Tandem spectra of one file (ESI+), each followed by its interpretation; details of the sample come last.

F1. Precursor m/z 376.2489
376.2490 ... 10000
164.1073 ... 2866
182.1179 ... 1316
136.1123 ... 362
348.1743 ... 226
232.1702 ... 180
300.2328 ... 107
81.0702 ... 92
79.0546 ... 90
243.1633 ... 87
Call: Likely formula C22H33NO4 ([M+H]+, ion C22H34NO4+). Eluted at 5.4 min.
Assigned peaks: 376.2490 C22H34NO4+ precursor; 232.1702 C15H22NO+; 182.1179 C10H16NO2+; 164.1073 C10H14NO+; 136.1123 C9H14N+

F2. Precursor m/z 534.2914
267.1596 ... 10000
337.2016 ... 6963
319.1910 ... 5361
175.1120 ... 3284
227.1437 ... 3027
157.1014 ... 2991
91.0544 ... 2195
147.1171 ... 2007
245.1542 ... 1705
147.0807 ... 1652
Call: Likely formula C25H40O11 ([M+NH4]+, ion C25H44NO11+). Eluted at 6.2 min.
Assigned peaks: 337.2016 C19H29O5+; 267.1596 C15H23O4+; 245.1542 C16H21O2+; 227.1437 C16H19O+; 175.1120 C12H15O+; 157.1014 C12H13+; 147.1171 C11H15+; 147.0807 C10H11O+; 91.0544 C7H7+

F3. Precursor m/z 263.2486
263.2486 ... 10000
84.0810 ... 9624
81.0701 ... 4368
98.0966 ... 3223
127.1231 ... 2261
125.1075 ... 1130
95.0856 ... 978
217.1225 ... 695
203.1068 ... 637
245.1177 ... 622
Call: The ion is C17H31N2+. Eluted at 6.7 min.
Assigned peaks: 263.2486 C17H31N2+ precursor; 127.1231 C7H15N2+; 125.1075 C7H13N2+; 98.0966 C6H12N+; 95.0856 C7H11+; 84.0810 C5H10N+; 81.0701 C6H9+

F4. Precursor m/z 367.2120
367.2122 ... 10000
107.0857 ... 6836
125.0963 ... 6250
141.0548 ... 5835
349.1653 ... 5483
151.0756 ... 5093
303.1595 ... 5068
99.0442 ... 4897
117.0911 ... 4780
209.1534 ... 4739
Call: The ion is C20H31O6+. Eluted at 6.5 min.
Possible structures for C20H32O7 [M+H-H2O]+ (probability): CCC1CC(C)C(=O)C=CC=CC(O)C(C)OC(=O)CC(O)C(OC)C1O (0.19); CCC1C(O)C(C)C(=O)C=CC=CCC(C)OC(=O)CC(O)C(OC)C1O (0.10); other (0.71)
Assigned peaks: 367.2122 C20H31O6+ precursor; 303.1595 C18H23O4+ loss of C2H8O2; 209.1534 C13H21O2+; 151.0756 C9H11O2+; 141.0548 C7H9O3+; 125.0963 C8H13O+; 117.0911 C6H13O2+; 107.0857 C8H11+; 99.0442 C5H7O2+

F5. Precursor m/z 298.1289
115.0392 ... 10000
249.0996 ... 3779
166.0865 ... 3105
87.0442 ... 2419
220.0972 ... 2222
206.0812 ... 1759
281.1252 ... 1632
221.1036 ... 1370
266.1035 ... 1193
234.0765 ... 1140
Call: The ion is C14H20NO6+. Eluted at 6.7 min.
Assigned peaks: 266.1035 C13H16NO5+ loss of CH4O; 249.0996 C13H15NO4+•; 234.0765 C12H12NO4+ loss of C2H8O2; 220.0972 C12H14NO3+ loss of C2H6O3; 206.0812 C11H12NO3+ loss of C3H8O3; 166.0865 C9H12NO2+; 115.0392 C5H7O3+; 87.0442 C4H7O2+

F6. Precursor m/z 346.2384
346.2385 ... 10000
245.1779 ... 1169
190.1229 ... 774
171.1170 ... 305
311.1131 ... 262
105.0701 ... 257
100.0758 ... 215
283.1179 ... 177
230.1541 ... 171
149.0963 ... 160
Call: Ion formula probably C21H32NO3+. Eluted at 4.9 min.
Assigned peaks: 346.2385 C21H32NO3+ precursor; 245.1779 C16H23NO+•; 230.1541 C15H20NO+; 190.1229 C12H16NO+; 171.1170 C13H15+; 149.0963 C10H13O+; 105.0701 C8H9+; 100.0758 C5H10NO+

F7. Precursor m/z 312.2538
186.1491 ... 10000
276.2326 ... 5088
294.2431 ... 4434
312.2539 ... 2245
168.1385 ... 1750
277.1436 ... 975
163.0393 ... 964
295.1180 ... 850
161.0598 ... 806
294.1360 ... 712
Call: Likely formula C18H33NO3 ([M+H]+, ion C18H34NO3+). Eluted at 5.1 min.
Assigned peaks: 312.2539 C18H34NO3+ precursor; 294.2431 C18H32NO2+ loss of H2O; 276.2326 C18H30NO+ loss of 2 H2O; 186.1491 C10H20NO2+; 168.1385 C10H18NO+

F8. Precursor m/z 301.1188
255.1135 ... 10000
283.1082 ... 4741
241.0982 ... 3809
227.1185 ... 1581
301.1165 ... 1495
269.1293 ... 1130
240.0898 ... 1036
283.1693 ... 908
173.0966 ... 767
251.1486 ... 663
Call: The ion is C16H17N2O4+. Eluted at 6.0 min.
Assigned peaks: 301.1165 C16H17N2O4+ precursor; 283.1082 C16H15N2O3+ loss of H2O; 255.1135 C15H15N2O2+ loss of CH2O2; 241.0982 C14H13N2O2+ loss of C2H4O2; 240.0898 C14H12N2O2+•; 227.1185 C14H15N2O+ loss of C2H2O3; 173.0966 C12H13O+

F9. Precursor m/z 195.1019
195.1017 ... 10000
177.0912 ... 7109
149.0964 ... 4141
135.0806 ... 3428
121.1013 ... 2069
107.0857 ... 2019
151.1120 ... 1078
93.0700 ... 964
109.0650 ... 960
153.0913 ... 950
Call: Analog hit: Terrecyclic Acid | C=C1C(=O)CC2C3CCC(C(=O)O)C12CC3(C)C | [M+H]+ | delta -54.0470 | -C4H6. Ion C11H15O3+, neutral C11H14O3. The link is tentative. Eluted at 5.2 min.
Assigned peaks: 195.1017 C11H15O3+ precursor; 177.0912 C11H13O2+ loss of H2O; 153.0913 C9H13O2+ loss of C2H2O; 149.0964 C10H13O+ loss of CH2O2; 135.0806 C9H11O+ loss of C2H4O2; 121.1013 C9H13+ loss of C2H2O3; 109.0650 C7H9O+ loss of C4H6O2; 107.0857 C8H11+ loss of C3H4O3; 93.0700 C7H9+

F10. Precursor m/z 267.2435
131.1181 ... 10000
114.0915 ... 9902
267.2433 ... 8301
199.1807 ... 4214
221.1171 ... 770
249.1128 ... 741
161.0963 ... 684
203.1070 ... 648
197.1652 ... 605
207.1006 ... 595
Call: Likely formula C16H30N2O ([M+H]+, ion C16H31N2O+). Eluted at 4.9 min.
Assigned peaks: 267.2433 C16H31N2O+ precursor; 199.1807 C11H23N2O+ loss of C5H8; 197.1652 C11H21N2O+ loss of C5H10; 131.1181 C6H15N2O+; 114.0915 C6H12NO+

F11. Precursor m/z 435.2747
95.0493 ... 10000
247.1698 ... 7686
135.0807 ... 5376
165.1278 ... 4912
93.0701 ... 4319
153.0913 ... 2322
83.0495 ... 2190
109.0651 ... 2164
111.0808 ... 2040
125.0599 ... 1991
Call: The ion is C25H39O6+. Eluted at 6.0 min.
Assigned peaks: 247.1698 C16H23O2+; 165.1278 C11H17O+; 153.0913 C9H13O2+; 135.0807 C9H11O+; 125.0599 C7H9O2+; 111.0808 C7H11O+; 109.0651 C7H9O+; 95.0493 C6H7O+; 93.0701 C7H9+; 83.0495 C5H7O+

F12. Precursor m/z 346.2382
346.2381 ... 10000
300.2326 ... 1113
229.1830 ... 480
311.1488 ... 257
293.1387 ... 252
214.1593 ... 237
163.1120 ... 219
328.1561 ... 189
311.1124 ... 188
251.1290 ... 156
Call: The ion is C21H32NO3+. Eluted at 5.5 min.
Assigned peaks: 346.2381 C21H32NO3+ precursor; 300.2326 C20H30NO+ loss of CH2O2; 229.1830 C16H23N+•; 214.1593 C15H20N+; 163.1120 C11H15O+

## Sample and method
Source given for the study: environmental samples
Acquired on: Q Exactive
Material: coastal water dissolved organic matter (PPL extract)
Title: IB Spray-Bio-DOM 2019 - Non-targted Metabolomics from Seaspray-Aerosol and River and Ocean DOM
